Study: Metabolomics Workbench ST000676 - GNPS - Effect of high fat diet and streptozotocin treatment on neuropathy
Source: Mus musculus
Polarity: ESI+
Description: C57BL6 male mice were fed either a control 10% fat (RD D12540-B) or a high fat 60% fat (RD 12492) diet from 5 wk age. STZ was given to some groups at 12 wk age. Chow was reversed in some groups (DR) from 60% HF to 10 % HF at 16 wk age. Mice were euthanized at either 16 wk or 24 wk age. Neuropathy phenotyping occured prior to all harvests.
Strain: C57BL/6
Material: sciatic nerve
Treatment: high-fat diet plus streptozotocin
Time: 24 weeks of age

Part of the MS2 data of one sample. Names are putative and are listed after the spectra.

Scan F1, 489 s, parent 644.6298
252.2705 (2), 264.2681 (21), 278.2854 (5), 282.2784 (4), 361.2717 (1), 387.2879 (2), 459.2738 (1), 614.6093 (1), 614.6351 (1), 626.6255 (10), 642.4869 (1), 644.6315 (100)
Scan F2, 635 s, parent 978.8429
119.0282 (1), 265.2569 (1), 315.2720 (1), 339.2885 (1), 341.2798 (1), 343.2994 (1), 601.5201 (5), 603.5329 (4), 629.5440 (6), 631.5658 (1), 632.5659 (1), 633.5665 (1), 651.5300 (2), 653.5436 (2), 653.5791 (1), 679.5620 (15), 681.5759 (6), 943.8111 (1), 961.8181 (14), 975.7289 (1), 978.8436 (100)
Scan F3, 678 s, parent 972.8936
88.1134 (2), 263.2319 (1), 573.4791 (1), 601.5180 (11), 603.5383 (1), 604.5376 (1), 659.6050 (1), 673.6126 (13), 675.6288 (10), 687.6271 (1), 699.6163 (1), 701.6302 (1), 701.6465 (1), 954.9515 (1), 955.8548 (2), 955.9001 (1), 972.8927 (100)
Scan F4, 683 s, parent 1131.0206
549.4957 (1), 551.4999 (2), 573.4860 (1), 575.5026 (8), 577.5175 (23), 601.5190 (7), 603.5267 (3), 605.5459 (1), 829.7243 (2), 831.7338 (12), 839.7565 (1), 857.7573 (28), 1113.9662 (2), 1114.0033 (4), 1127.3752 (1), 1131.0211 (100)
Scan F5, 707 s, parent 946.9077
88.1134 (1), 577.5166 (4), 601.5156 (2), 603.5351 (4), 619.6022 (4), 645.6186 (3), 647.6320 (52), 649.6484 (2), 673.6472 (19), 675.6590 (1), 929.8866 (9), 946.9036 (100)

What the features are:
F1 (644.6298): Composition C43H82NO2+; not identified further. Likely class: Sphingolipids.
Peak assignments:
644.6315 = C43H82NO2+ precursor
626.6255 = C43H80NO+ (loss of H2O)
282.2784 = C18H36NO+
278.2854 = C19H36N+
264.2681 = C18H34N+
F2 (978.8429): Level 3: TG 60:7 | C63H108O6 | [M+NH4]+. Sum composition; the individual chains are not resolved.
Peak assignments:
978.8436 = C63H112NO6+ precursor
961.8181 = C63H109O6+ (loss of NH3)
679.5620 = C45H75O4+
631.5658 = C41H75O4+
603.5329 = C39H71O4+
601.5201 = C39H69O4+
339.2885 = C21H39O3+
F3 (972.8936): Composition C62H118NO6+; not identified further. Likely class: Glycerolipids.
Peak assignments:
972.8927 = C62H118NO6+ precursor
701.6465 = C46H85O4+
687.6271 = C45H83O4+
675.6288 = C44H83O4+
673.6126 = C44H81O4+
603.5383 = C39H71O4+
601.5180 = C39H69O4+
F4 (1131.0206): Composition C71H136NO8+; not identified further. Likely class: Glycerolipids.
Peak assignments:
1131.0211 = C71H136NO8+ precursor
1114.0033 = C71H133O8+ (loss of NH3)
857.7573 = C55H101O6+
831.7338 = C52H97NO6+•
829.7243 = C53H97O6+
F5 (946.9077): C61H120NO5+ fits the precursor and fragments; [M+NH4]+ of C61H116O5. Structure not assigned.
Peak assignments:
929.8866 = C61H117O5+ (loss of NH3)
673.6472 = C45H85O3+
647.6320 = C43H83O3+
645.6186 = C43H81O3+
619.6022 = C41H79O3+
577.5166 = C37H69O4+
